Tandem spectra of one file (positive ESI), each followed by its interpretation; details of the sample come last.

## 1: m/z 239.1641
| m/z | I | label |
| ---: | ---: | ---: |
| 81.0705 | 76 | C6H9+ |
| 95.0861 | 96 | C7H11+ |
| 109.1015 | 75 | C8H13+ |
| 113.0600 | 69 | C6H9O2+ |
| 119.0859 | 55 | C9H11+ |
| 121.1014 | 55 |  |
| 123.0806 | 73 |  |
| 127.0756 | 55 | C7H11O2+ |
| 221.1535 | 100 | C14H21O2+ (loss of H2O) |
| 239.1646 | 72 | C14H23O3+ (precursor) |
ID: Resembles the [M+H-H2O]+ spectrum of 5-hydroxyculmorin (CC1(C)C(O)CCC2(C)C3C(O)CC2(C)C(O)C31, m/z 237.1849); the precursor differs by +O -CH2. 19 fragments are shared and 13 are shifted. That gives C14H23O3+. The scaffold is a hypothesis. RT 8.8 min.

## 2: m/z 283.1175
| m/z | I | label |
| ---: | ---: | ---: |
| 81.0705 | 8 | C6H9+ |
| 93.0705 | 7 | C7H9+ |
| 95.0860 | 10 | C7H11+ |
| 107.0859 | 7 | C8H11+ |
| 109.0651 | 6 | C7H9O+ |
| 109.1015 | 8 | C8H13+ |
| 119.0494 | 100 | C8H7O+ |
| 121.1015 | 6 |  |
| 247.1694 | 12 |  |
| 265.1801 | 12 |  |
ID: C14H19O6+; most likely C14H18O6 as [M+H]+. No structure assigned. Class: Benzene and substituted derivatives. Estimated probability 0.80. RT 8.8 min.

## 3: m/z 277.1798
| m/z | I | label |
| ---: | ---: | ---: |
| 81.0705 | 17 | C6H9+ |
| 95.0860 | 8 | C7H11+ |
| 107.0859 | 9 | C8H11+ |
| 109.0652 | 10 | C7H9O+ |
| 111.0444 | 12 | C6H7O2+ |
| 137.0598 | 100 | C8H9O2+ |
| 147.1168 | 8 | C11H15+ |
| 231.1743 | 10 | C16H23O+ (loss of CH2O2) |
| 259.1683 | 9 |  |
| 277.1788 | 40 | C17H25O3+ (precursor) |
ID: Ion formula C17H25O3+; adduct and structure open. Estimated probability 1.00. RT 8.8 min.

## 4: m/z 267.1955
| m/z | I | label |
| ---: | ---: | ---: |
| 81.0705 | 47 | C6H9+ |
| 93.0704 | 36 | C7H9+ |
| 95.0860 | 62 | C7H11+ |
| 107.0860 | 37 | C8H11+ |
| 109.1015 | 43 | C8H13+ |
| 119.0494 | 91 |  |
| 121.1015 | 34 |  |
| 123.0807 | 30 |  |
| 249.1853 | 49 | C16H25O2+ (loss of H2O) |
| 267.1954 | 100 | C16H27O3+ (precursor) |
ID: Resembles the [M+H]+ spectrum of b-Caryophyllene oxide (C=C1CCC2OC2(C)CCC2C1CC2(C)C, m/z 221.1900); the precursor differs by +CH2O2. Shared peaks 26, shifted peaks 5. Formula C16H26O3, [M+H]+. The formula is firmer than the structure. RT 8.8 min.

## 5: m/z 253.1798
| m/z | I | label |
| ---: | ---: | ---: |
| 81.0705 | 51 | C6H9+ |
| 95.0860 | 62 | C7H11+ |
| 107.0859 | 51 | C8H11+ |
| 109.1015 | 52 | C8H13+ |
| 119.0858 | 45 | C9H11+ |
| 121.1014 | 48 |  |
| 133.1013 | 48 | C10H13+ |
| 217.1586 | 59 | C15H21O+ (loss of 2 H2O) |
| 235.1692 | 100 | C15H23O2+ (loss of H2O) |
| 253.1796 | 58 | C15H25O3+ (precursor) |
ID: Ion formula C15H25O3+; adduct and structure open. Estimated probability 1.00. RT 8.8 min.

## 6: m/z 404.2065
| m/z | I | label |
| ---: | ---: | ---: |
| 83.0497 | 4 |  |
| 93.0703 | 9 | C7H9+ |
| 105.0702 | 100 | C8H9+ |
| 111.0443 | 4 | C6H7O2+ |
| 119.0493 | 18 | C8H7O+ |
| 120.0527 | 8 |  |
| 121.0649 | 43 | C8H9O+ |
| 129.0547 | 7 | C6H9O3+ |
| 147.0651 | 7 | C6H11O4+ |
ID: C22H30NO6+; most likely C22H26O6 as [M+NH4]+. No structure assigned. Estimated probability 0.96. RT 8.8 min.
Structure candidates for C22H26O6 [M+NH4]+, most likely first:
  Cc1ccc(C2OC3COC(c4ccc(C)cc4)OC3C(C(O)CO)O2)cc1, p=0.47
  Cc1ccc(C2OCC(C(O)C(O)C3COC(c4ccc(C)cc4)O3)O2)cc1, p=0.09
  Cc1ccccc1C1OC2COC(c3ccccc3C)OC2C(C(O)CO)O1, p=0.04
  Cc1ccc(C2OCC(C3OC(c4ccc(C)cc4)OC3C(O)CO)O2)cc1, p=0.03
  not listed, p=0.37

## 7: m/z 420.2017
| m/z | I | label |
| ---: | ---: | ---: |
| 105.0703 | 3 |  |
| 119.0494 | 100 | C8H7O+ |
| 129.0548 | 7 | C6H9O3+ |
| 137.0598 | 8 | C8H9O2+ |
| 147.0652 | 10 | C6H11O4+ |
| 265.1070 | 19 | C14H17O5+ |
| 283.1176 | 8 | C14H19O6+ |
ID: Ion formula C22H30NO7+; adduct and structure open. Class: Benzene and substituted derivatives. Estimated probability 0.99. RT 8.9 min.

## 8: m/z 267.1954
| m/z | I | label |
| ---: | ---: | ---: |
| 83.0498 | 16 | C5H7O+ |
| 85.0290 | 14 | C4H5O2+ |
| 93.0704 | 40 | C7H9+ |
| 105.0702 | 11 | C8H9+ |
| 111.0444 | 12 | C6H7O2+ |
| 119.0494 | 41 | C8H7O+ |
| 121.0650 | 100 | C8H9O+ |
| 129.0548 | 11 | C6H9O3+ |
| 147.0653 | 11 |  |
| 267.1950 | 9 | C16H27O3+ (precursor) |
ID: Ion formula C16H27O3+; adduct and structure open. Estimated probability 0.99. RT 8.9 min.

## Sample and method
Study organism: Lingulodinium
Instrument: Q Exactive
Material: sea spray aerosol (PPL extracted)
Method: positive mode
Setting: coastal pier, red tide bloom
Title: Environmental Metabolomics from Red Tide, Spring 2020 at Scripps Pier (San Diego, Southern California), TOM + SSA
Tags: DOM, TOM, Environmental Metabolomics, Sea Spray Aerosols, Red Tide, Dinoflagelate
